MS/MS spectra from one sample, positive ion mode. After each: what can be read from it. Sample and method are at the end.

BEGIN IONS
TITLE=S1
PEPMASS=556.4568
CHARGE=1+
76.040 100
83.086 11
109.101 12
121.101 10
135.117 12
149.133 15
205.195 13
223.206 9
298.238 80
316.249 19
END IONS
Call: Likely formula C32H61NO6 ([M+H]+, ion C32H62NO6+). Class: Carboxylic acids and derivatives. Retention time: 754 s.
Peak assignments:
  316.249: C17H34NO4+
  298.238: C17H32NO3+
  223.206: C15H27O+
  205.195: C15H25+
  149.133: C11H17+
  135.117: C10H15+
  109.101: C8H13+
  83.086: C6H11+
  76.040: C2H6NO2+
Chance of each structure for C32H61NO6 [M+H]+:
  CC(C)CCCCCCCCCC(O)CC(=O)OC(CCCCCCCCCC(C)C)CC(=O)NCC(=O)O (in silico): 0.14
  something else: 0.86

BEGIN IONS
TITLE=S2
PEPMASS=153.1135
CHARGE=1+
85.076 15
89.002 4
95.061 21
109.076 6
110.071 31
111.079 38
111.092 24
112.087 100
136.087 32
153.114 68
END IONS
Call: Ion formula C7H13N4+; adduct and structure open. Retention time: 733 s.
Peak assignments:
  153.114: C7H13N4+ precursor
  136.087: C7H10N3+ (loss of NH3)
  112.087: C5H10N3+ (loss of C2H3N)
  111.092: C6H11N2+ (loss of CH2N2)
  110.071: C5H8N3+ (loss of C2H5N)
  109.076: C6H9N2+ (loss of CH4N2)
  95.061: C5H7N2+ (loss of C2H6N2)
  85.076: C4H9N2+ (loss of C3H4N2)

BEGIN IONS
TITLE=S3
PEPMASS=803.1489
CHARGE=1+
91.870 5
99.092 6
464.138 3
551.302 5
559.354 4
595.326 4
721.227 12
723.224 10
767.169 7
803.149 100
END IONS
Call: No confident match or formula. Retention time: 775 s.

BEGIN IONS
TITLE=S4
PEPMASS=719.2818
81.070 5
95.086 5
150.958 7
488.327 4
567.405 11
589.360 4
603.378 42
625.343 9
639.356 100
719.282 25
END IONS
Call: Unassigned. Retention time: 770 s.

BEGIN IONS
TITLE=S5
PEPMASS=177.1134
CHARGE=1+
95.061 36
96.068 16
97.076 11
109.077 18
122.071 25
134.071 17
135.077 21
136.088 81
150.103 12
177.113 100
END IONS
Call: Ion formula C9H13N4+; adduct and structure open. Retention time: 747 s.
Peak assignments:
  177.113: C9H13N4+ precursor
  150.103: C8H12N3+ (loss of HCN)
  136.088: C7H10N3+ (loss of C2H3N)
  134.071: C7H8N3+ (loss of C2H5N)
  122.071: C6H8N3+ (loss of C3H5N)
  109.077: C6H9N2+ (loss of C3H4N2)
  97.076: C5H9N2+ (loss of C4H4N2)
  95.061: C5H7N2+ (loss of C4H6N2)

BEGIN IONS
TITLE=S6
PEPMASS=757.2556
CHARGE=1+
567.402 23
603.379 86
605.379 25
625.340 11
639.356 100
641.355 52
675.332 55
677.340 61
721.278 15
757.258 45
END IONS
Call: Not annotated. Retention time: 773 s.

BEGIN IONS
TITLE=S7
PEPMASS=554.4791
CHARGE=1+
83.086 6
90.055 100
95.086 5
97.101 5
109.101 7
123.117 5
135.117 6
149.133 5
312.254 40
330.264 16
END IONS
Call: Likely formula C33H63NO5 ([M+H]+, ion C33H64NO5+). Class: Carboxylic acids and derivatives. Retention time: 779 s.
Peak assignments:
  330.264: C18H36NO4+
  312.254: C18H34NO3+
  149.133: C11H17+
  135.117: C10H15+
  123.117: C9H15+
  109.101: C8H13+
  97.101: C7H13+
  95.086: C7H11+
  90.055: C3H8NO2+
  83.086: C6H11+
Chance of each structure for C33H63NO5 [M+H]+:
  COC(=O)CNC(=O)CC(CCCCCCCCCC(C)C)OC(=O)CCCCCCCCCCCC(C)C (in silico): 0.21
  something else: 0.79

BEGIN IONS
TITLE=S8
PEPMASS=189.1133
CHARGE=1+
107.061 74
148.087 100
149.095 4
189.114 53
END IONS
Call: Ion formula C10H13N4+; adduct and structure open. Retention time: 747 s.
Peak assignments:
  189.114: C10H13N4+ precursor
  148.087: C8H10N3+ (loss of C2H3N)
  107.061: C6H7N2+ (loss of C4H6N2)

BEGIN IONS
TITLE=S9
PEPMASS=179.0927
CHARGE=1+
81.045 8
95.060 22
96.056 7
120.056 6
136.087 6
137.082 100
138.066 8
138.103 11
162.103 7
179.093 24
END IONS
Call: Ion formula C8H11N4O+; adduct and structure open. Retention time: 751 s.
Peak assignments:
  179.093: C8H11N4O+ precursor
  138.066: C6H8N3O+ (loss of C2H3N)
  137.082: C6H9N4+ (loss of C2H2O)
  136.087: C7H10N3+ (loss of HNCO)
  120.056: C6H6N3+ (loss of C2H5NO)
  96.056: C4H6N3+ (loss of C4H5NO)
  95.060: C5H7N2+ (loss of C3H4N2O)
  81.045: C4H5N2+ (loss of C4H6N2O)

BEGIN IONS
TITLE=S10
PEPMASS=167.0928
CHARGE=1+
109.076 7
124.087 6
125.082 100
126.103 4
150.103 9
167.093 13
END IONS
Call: Ion formula C7H11N4O+; adduct and structure open. Class: Organonitrogen compounds. Retention time: 765 s.
Peak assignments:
  167.093: C7H11N4O+ precursor
  125.082: C5H9N4+ (loss of C2H2O)
  124.087: C6H10N3+ (loss of HNCO)
  109.076: C6H9N2+ (loss of CH2N2O)

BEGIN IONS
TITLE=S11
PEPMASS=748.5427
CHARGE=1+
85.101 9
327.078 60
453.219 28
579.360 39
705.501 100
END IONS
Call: Not annotated. Retention time: 760 s.

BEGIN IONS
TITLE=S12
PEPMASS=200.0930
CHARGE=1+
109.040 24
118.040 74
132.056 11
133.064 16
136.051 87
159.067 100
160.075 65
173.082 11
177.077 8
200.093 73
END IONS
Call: Ion formula C10H10N5+; adduct and structure open. Retention time: 758 s.
Peak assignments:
  200.093: C10H10N5+ precursor
  173.082: C9H9N4+ (loss of HCN)
  160.075: C8H8N4+•
  159.067: C8H7N4+ (loss of C2H3N)
  133.064: C7H7N3+•
  132.056: C7H6N3+ (loss of C3H4N2)
  118.040: C6H4N3+ (loss of C4H6N2)

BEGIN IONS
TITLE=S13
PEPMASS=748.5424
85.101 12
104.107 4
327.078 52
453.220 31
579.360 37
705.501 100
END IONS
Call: No confident match or formula. Retention time: 780 s.

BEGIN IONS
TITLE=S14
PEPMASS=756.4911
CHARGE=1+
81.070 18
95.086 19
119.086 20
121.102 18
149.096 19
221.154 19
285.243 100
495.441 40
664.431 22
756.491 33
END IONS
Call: Lipid: SQDG 14:0_14:0 (C37H70O12S, [M+NH4]+). Retention time: 779 s.
Peak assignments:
  756.491: C37H74NO12S+ precursor
  495.441: C31H59O4+
  285.243: C17H33O3+
  221.154: C14H21O2+
  149.096: C10H13O+
  119.086: C9H11+
  95.086: C7H11+
  81.070: C6H9+

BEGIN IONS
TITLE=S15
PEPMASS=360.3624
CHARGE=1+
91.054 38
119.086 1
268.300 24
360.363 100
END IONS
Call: Cetalkonium, CCCCCCCCCCCCCCCC[N+](C)(C)Cc1ccccc1 or a close isomer (C25H46N, [M]+). Class: Benzene and substituted derivatives. Retention time: 781 s.
Peak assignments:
  360.363: C25H46N+ precursor
  268.300: C18H38N+ (loss of C7H8)
  91.054: C7H7+
Chance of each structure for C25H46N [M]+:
  Cetalkonium, CCCCCCCCCCCCCCCC[N+](C)(C)Cc1ccccc1: 0.97
  something else: 0.03

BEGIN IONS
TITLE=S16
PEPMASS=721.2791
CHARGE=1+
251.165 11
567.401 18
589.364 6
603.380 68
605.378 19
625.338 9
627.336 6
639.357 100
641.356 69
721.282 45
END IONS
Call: No confident match or formula. Retention time: 770 s.

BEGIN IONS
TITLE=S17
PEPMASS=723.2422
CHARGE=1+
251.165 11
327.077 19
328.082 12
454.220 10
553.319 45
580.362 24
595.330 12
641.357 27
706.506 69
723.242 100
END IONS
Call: Not annotated. Retention time: 773 s.

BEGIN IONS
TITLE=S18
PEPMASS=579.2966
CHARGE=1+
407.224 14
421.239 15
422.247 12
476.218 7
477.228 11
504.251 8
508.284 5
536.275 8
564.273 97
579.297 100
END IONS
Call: Likely formula C35H38N4O4 ([M+H]+, ion C35H39N4O4+). Retention time: 746 s.
Peak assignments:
  579.297: C35H39N4O4+ precursor
  564.273: C34H36N4O4+•
  477.228: C30H29N4O2+
  421.239: C28H29N4+
  407.224: C27H27N4+
Chance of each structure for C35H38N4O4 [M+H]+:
  CCC1=C(C)C2=NC1=CC1=C(C)C3=C(O)CC(=C4NC(=C(C)C5=NC(=C2)C(C(C)=O)=C5C)C(C)C4CCC(=O)OC)C3=N1: 0.13
  CCC(O)=C1C2=NC(=C1C)C=C1NC(=C3CC(=O)C4=C(C)C(=CC5=NC(=C2)C(C)=C5CC)N=C34)C(CCC(=O)OC)C1C: 0.06
  something else: 0.81

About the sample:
Source given for the study: environmental samples
Acquired on: Q Exactive
Preparation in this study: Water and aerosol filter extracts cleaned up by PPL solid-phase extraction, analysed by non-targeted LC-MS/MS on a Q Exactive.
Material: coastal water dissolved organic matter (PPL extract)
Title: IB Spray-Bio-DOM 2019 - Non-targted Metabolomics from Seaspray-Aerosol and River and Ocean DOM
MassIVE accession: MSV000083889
